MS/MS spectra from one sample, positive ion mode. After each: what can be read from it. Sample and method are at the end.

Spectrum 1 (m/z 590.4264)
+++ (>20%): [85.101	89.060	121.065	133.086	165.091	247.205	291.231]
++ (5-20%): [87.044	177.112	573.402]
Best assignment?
Composition C31H60NO9+; not identified further. Confidence 1.00. tR 11.7 min.
Peak assignments: m/z 573.402 C31H57O9+ (loss of NH3); m/z 291.231 C19H31O2+; m/z 247.205 C17H27O+; m/z 165.091 C10H13O2+; m/z 121.065 C8H9O+; m/z 87.044 C4H7O2+; m/z 85.101 C6H13+

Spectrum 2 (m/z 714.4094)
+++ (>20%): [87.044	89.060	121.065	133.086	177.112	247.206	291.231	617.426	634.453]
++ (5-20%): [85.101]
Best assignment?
Composition C33H64NO13S+; not identified further. Confidence 0.95. tR 11.8 min.
Peak assignments: m/z 634.453 C33H64NO10+ (loss of SO3); m/z 617.426 C33H61O10+ (loss of H3NO3S); m/z 291.231 C19H31O2+; m/z 247.206 C17H27O+; m/z 177.112 C8H17O4+; m/z 133.086 C6H13O3+; m/z 121.065 C8H9O+; m/z 89.060 C4H9O2+; m/z 87.044 C4H7O2+; m/z 85.101 C6H13+

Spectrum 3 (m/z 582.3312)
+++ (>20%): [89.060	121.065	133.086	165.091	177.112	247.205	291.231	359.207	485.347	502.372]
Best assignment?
Composition C27H52NO10S+; not identified further. Likely class: Benzene and substituted derivatives. Confidence 0.99. tR 12.1 min.
Peak assignments: m/z 502.372 C27H52NO7+ (loss of SO3); m/z 485.347 C27H49O7+ (loss of H3NO3S); m/z 359.207 C18H31O7+; m/z 291.231 C19H31O2+; m/z 247.205 C17H27O+; m/z 177.112 C8H17O4+; m/z 165.091 C10H13O2+; m/z 133.086 C6H13O3+; m/z 121.065 C8H9O+; m/z 89.060 C4H9O2+

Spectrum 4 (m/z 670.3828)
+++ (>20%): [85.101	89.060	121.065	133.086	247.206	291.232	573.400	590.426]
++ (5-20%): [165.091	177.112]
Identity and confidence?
Composition C31H60NO12S+; not identified further. Confidence 0.94. tR 11.7 min.
Peak assignments: m/z 590.426 C31H60NO9+ (loss of SO3); m/z 573.400 C31H57O9+ (loss of H3NO3S); m/z 291.232 C19H31O2+; m/z 247.206 C17H27O+; m/z 177.112 C8H17O4+; m/z 165.091 C10H13O2+; m/z 133.086 C6H13O3+; m/z 121.065 C8H9O+; m/z 89.060 C4H9O2+; m/z 85.101 C6H13+

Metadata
Source given for the study: environmental samples
Instrument: Q Exactive
Material: seawater dissolved organic matter
Latitude and longitude as deposited: 34.85 N, 121.56 W
Extract: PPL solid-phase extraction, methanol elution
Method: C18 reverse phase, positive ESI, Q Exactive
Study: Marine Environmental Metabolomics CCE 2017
